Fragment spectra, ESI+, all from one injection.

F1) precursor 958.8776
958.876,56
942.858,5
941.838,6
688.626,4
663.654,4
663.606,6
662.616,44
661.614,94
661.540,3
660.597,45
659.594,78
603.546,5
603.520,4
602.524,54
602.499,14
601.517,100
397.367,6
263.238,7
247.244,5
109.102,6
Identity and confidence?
Composition C61H116NO6+; not identified further. Class: Glycerolipids. RT 623 s. Energy setting: 20.
Fragment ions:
m/z 958.876 precursor
m/z 688.626 C44H82NO4+
m/z 661.614 C43H81O4+
m/z 660.597 C42H78NO4+
m/z 659.594 C43H79O4+
m/z 601.517 C39H69O4+
m/z 397.367 C25H49O3+
m/z 263.238 C18H31O+
m/z 247.244 C18H31+
m/z 109.102 C8H13+

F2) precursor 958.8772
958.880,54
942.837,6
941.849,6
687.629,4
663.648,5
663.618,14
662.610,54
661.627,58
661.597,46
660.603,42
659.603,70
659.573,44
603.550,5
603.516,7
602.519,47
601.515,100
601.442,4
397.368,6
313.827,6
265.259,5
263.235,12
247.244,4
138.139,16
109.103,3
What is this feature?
Composition C61H116NO6+; not identified further. Class: Glycerolipids. RT 624 s. Energy setting: 20.
Fragment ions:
m/z 958.880 precursor
m/z 941.849 C61H113O6+ (loss of NH3)
m/z 687.629 C45H83O4+
m/z 662.610 C42H80NO4+
m/z 659.603 C43H79O4+
m/z 601.515 C39H69O4+
m/z 397.368 C25H49O3+
m/z 263.235 C18H31O+

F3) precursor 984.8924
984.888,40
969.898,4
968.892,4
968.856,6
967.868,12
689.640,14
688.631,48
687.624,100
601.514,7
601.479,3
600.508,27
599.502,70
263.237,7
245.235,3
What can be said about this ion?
Level 3: TG 60:4 | C63H114O6 | [M+NH4]+. Only the total of carbons and double bonds is known. RT 627 s. Energy setting: 20.
Fragment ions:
m/z 984.888 precursor
m/z 968.856 C62H114NO6+ (loss of CH4)
m/z 967.868 C63H115O6+ (loss of NH3)
m/z 689.640 C45H85O4+
m/z 687.624 C45H83O4+
m/z 601.514 C39H69O4+
m/z 599.502 C39H67O4+
m/z 263.237 C18H31O+

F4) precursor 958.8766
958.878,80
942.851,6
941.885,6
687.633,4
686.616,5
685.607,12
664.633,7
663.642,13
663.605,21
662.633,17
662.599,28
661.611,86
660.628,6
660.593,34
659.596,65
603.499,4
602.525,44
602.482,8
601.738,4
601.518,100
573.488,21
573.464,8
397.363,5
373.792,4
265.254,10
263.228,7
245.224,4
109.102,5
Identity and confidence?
Composition C61H116NO6+; not identified further. Class: Glycerolipids. RT 626 s. Energy setting: 20.
Fragment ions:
m/z 958.878 precursor
m/z 942.851 C60H112NO6+ (loss of CH4)
m/z 687.633 C45H83O4+
m/z 685.607 C45H81O4+
m/z 661.611 C43H81O4+
m/z 660.628 C43H82NO3+
m/z 660.593 C42H78NO4+
m/z 659.596 C43H79O4+
m/z 601.518 C39H69O4+
m/z 573.488 C37H65O4+
m/z 265.254 C18H33O+
m/z 109.102 C8H13+

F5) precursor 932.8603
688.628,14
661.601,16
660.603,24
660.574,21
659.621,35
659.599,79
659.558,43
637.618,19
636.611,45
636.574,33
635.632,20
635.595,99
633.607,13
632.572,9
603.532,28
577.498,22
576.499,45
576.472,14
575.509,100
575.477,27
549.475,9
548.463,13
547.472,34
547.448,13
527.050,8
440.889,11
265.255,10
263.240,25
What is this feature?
Composition C59H114NO6+; not identified further. Class: Glycerolipids. RT 623 s. Energy setting: 20.
Fragment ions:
m/z 688.628 C44H82NO4+
m/z 659.621 C40H83O6+
m/z 659.599 C43H79O4+
m/z 637.618 C41H81O4+
m/z 635.632 C42H83O3+
m/z 635.595 C41H79O4+
m/z 603.532 C39H71O4+
m/z 576.499 C36H66NO4+
m/z 548.463 C34H62NO4+
m/z 547.472 C35H63O4+
m/z 265.255 C18H33O+

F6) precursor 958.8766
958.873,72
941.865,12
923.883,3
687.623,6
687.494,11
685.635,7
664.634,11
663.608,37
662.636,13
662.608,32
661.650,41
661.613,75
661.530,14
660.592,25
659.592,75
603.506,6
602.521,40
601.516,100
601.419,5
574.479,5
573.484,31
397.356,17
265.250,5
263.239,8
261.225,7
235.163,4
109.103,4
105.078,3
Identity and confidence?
Composition C61H116NO6+; not identified further. RT 626 s. Energy setting: 20.
Fragment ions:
m/z 958.873 precursor
m/z 687.623 C45H83O4+
m/z 685.635 C42H85O6+
m/z 662.608 C42H80NO4+
m/z 661.650 C44H85O3+
m/z 661.613 C43H81O4+
m/z 660.592 C42H78NO4+
m/z 659.592 C43H79O4+
m/z 601.516 C39H69O4+
m/z 574.479 C36H64NO4+
m/z 573.484 C37H65O4+
m/z 263.239 C18H31O+

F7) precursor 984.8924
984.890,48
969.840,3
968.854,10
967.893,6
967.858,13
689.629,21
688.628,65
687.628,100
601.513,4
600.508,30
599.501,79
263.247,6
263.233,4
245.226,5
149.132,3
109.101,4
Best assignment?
Composition C63H118NO6+; not identified further. RT 627 s. Energy setting: 20.
Fragment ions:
m/z 984.890 precursor
m/z 688.628 C44H82NO4+
m/z 687.628 C45H83O4+
m/z 599.501 C39H67O4+
m/z 245.226 C18H29+
m/z 109.101 C8H13+

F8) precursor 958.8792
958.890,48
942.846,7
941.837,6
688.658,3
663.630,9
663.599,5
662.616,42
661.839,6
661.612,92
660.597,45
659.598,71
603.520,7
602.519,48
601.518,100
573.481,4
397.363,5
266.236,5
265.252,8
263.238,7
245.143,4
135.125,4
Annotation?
Composition C61H116NO6+; not identified further. Class: Glycerolipids. RT 625 s. Energy setting: 20.
Fragment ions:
m/z 958.890 precursor
m/z 942.846 C60H112NO6+ (loss of CH4)
m/z 663.630 C43H83O4+
m/z 661.612 C43H81O4+
m/z 660.597 C42H78NO4+
m/z 659.598 C43H79O4+
m/z 601.518 C39H69O4+
m/z 265.252 C18H33O+
m/z 263.238 C18H31O+

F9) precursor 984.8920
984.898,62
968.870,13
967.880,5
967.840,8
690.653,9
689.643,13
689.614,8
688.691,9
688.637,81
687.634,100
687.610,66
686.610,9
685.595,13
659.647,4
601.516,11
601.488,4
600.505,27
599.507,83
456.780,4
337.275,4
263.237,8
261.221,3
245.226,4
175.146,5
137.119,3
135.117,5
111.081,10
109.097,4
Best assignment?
Lipid: TG 60:4 (C63H114O6, [M+NH4]+). Only the total of carbons and double bonds is known. RT 625 s. Energy setting: 20.
Fragment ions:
m/z 984.898 precursor
m/z 968.870 C62H114NO6+ (loss of CH4)
m/z 689.643 C45H85O4+
m/z 688.691 C46H90NO2+
m/z 687.634 C45H83O4+
m/z 686.610 C44H80NO4+
m/z 601.516 C39H69O4+
m/z 601.488 C38H65O5+
m/z 599.507 C39H67O4+
m/z 263.237 C18H31O+
m/z 245.226 C18H29+
m/z 135.117 C10H15+
m/z 111.081 C7H11O+

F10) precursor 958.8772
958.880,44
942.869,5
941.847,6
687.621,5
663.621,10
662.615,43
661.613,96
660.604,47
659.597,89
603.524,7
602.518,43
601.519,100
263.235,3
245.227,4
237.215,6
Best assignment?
Composition C61H116NO6+; not identified further. Class: Glycerolipids. RT 624 s. Energy setting: 20.
Fragment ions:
m/z 958.880 precursor
m/z 941.847 C61H113O6+ (loss of NH3)
m/z 661.613 C43H81O4+
m/z 659.597 C43H79O4+
m/z 602.518 C38H68NO4+
m/z 601.519 C39H69O4+

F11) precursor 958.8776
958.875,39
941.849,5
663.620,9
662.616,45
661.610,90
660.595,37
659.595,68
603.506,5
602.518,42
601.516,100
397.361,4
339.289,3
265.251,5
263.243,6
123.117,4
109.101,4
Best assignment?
Composition C61H116NO6+; not identified further. Class: Glycerolipids. RT 623 s. Energy setting: 20.
Fragment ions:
m/z 958.875 precursor
m/z 941.849 C61H113O6+ (loss of NH3)
m/z 661.610 C43H81O4+
m/z 660.595 C42H78NO4+
m/z 659.595 C43H79O4+
m/z 601.516 C39H69O4+
m/z 265.251 C18H33O+
m/z 109.101 C8H13+

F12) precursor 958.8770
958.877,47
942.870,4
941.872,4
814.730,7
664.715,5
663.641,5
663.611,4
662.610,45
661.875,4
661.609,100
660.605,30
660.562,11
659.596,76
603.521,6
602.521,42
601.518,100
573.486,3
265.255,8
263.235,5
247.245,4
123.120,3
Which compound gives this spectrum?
Composition C61H116NO6+; not identified further. Class: Glycerolipids. RT 624 s. Energy setting: 20.
Fragment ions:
m/z 958.877 precursor
m/z 814.730 C52H96NO5+
m/z 661.609 C43H81O4+
m/z 660.562 C41H74NO5+
m/z 659.596 C43H79O4+
m/z 601.518 C39H69O4+

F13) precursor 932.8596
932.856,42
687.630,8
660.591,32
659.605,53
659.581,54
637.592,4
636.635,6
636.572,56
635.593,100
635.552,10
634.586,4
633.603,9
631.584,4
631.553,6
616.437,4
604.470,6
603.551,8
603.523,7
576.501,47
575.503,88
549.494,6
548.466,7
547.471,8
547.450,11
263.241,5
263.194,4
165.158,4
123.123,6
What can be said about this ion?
Composition C59H114NO6+; not identified further. RT 622 s. Energy setting: 20.
Fragment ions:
m/z 932.856 precursor
m/z 687.630 C45H83O4+
m/z 660.591 C42H78NO4+
m/z 635.593 C41H79O4+
m/z 603.551 C36H75O6+
m/z 576.501 C36H66NO4+
m/z 575.503 C37H67O4+
m/z 548.466 C34H62NO4+
m/z 547.471 C35H63O4+

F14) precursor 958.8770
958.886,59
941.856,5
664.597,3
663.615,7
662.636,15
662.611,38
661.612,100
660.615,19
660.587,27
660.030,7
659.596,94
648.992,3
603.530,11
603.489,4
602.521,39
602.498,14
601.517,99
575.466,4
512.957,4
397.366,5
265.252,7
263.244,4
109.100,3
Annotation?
Composition C61H116NO6+; not identified further. RT 624 s. Energy setting: 20.
Fragment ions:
m/z 958.886 precursor
m/z 941.856 C61H113O6+ (loss of NH3)
m/z 662.611 C42H80NO4+
m/z 661.612 C43H81O4+
m/z 660.615 C39H82NO6+
m/z 660.587 C42H78NO4+
m/z 659.596 C43H79O4+
m/z 603.530 C39H71O4+
m/z 601.517 C39H69O4+
m/z 397.366 C25H49O3+
m/z 265.252 C18H33O+

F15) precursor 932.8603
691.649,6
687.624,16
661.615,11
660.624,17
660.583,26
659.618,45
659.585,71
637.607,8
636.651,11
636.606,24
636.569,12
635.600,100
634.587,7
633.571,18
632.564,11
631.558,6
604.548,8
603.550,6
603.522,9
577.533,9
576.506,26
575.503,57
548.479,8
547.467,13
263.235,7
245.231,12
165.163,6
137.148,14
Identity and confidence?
Composition C59H114NO6+; not identified further. Class: Glycerolipids. RT 623 s. Energy setting: 20.
Fragment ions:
m/z 687.624 C45H83O4+
m/z 661.615 C43H81O4+
m/z 659.618 C40H83O6+
m/z 635.600 C41H79O4+
m/z 632.564 C40H74NO4+
m/z 604.548 C35H74NO6+
m/z 575.503 C37H67O4+
m/z 263.235 C18H31O+
m/z 165.163 C12H21+

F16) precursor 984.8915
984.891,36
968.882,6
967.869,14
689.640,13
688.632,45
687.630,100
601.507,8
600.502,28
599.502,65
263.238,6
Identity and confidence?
Composition C63H118NO6+; not identified further. RT 626 s. Energy setting: 20.
Fragment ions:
m/z 984.891 precursor
m/z 967.869 C63H115O6+ (loss of NH3)
m/z 689.640 C45H85O4+
m/z 687.630 C45H83O4+
m/z 600.502 C38H66NO4+
m/z 599.502 C39H67O4+
m/z 263.238 C18H31O+

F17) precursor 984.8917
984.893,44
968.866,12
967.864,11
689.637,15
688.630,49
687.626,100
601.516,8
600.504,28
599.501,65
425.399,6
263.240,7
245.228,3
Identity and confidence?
triacylglycerol; TG 60:4; C63H114O6; [M+NH4]+. Sum composition; the individual chains are not resolved. RT 627 s. Energy setting: 20.
Fragment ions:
m/z 984.893 precursor
m/z 968.866 C62H114NO6+ (loss of CH4)
m/z 967.864 C63H115O6+ (loss of NH3)
m/z 687.626 C45H83O4+
m/z 601.516 C39H69O4+
m/z 599.501 C39H67O4+
m/z 425.399 C27H53O3+

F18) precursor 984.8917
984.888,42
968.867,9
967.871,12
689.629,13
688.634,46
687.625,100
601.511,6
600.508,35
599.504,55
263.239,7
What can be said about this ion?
Lipid: TG 60:4 (C63H114O6, [M+NH4]+). RT 627 s. Energy setting: 20.
Fragment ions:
m/z 984.888 precursor
m/z 968.867 C62H114NO6+ (loss of CH4)
m/z 967.871 C63H115O6+ (loss of NH3)
m/z 687.625 C45H83O4+
m/z 599.504 C39H67O4+
m/z 263.239 C18H31O+

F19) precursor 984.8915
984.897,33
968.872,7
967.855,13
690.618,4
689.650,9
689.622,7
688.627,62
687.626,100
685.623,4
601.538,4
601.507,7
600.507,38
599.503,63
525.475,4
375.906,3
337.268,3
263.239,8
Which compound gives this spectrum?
Composition C63H118NO6+; not identified further. RT 626 s. Energy setting: 20.
Fragment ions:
m/z 984.897 precursor
m/z 968.872 C62H114NO6+ (loss of CH4)
m/z 689.650 C45H85O4+
m/z 688.627 C44H82NO4+
m/z 687.626 C45H83O4+
m/z 599.503 C39H67O4+
m/z 263.239 C18H31O+

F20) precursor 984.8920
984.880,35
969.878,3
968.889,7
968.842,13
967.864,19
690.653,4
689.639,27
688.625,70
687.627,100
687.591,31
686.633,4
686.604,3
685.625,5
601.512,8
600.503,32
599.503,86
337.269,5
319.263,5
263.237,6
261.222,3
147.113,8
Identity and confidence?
Composition C63H118NO6+; not identified further. Class: Glycerolipids. RT 625 s. Energy setting: 20.
Fragment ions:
m/z 967.864 C63H115O6+ (loss of NH3)
m/z 689.639 C45H85O4+
m/z 688.625 C44H82NO4+
m/z 687.627 C45H83O4+
m/z 687.591 C44H79O5+
m/z 686.633 C41H84NO6+
m/z 599.503 C39H67O4+
m/z 319.263 C21H35O2+
m/z 263.237 C18H31O+

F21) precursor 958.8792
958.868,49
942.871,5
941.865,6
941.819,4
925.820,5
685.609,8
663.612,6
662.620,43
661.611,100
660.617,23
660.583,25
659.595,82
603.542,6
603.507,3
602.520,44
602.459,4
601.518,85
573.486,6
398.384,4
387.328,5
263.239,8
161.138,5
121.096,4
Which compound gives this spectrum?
Composition C61H116NO6+; not identified further. Class: Glycerolipids. RT 625 s. Energy setting: 20.
Fragment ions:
m/z 685.609 C45H81O4+
m/z 661.611 C43H81O4+
m/z 660.617 C39H82NO6+
m/z 659.595 C43H79O4+
m/z 601.518 C39H69O4+
m/z 573.486 C37H65O4+
m/z 387.328 C26H43O2+

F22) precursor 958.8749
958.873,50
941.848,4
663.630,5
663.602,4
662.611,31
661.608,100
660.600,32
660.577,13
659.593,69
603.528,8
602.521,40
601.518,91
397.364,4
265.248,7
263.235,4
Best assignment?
Composition C61H116NO6+; not identified further. Class: Glycerolipids. RT 622 s. Energy setting: 20.
Fragment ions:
m/z 958.873 precursor
m/z 941.848 C61H113O6+ (loss of NH3)
m/z 663.630 C43H83O4+
m/z 661.608 C43H81O4+
m/z 659.593 C43H79O4+
m/z 601.518 C39H69O4+
m/z 397.364 C25H49O3+

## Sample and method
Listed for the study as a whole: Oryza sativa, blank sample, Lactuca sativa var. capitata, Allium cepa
Instrument: Waters Xevo G2 Q-Tof
Sample: organism: Oryza sativa; cultivar: Gohyakumangoku; tissue: caryopsis
Title: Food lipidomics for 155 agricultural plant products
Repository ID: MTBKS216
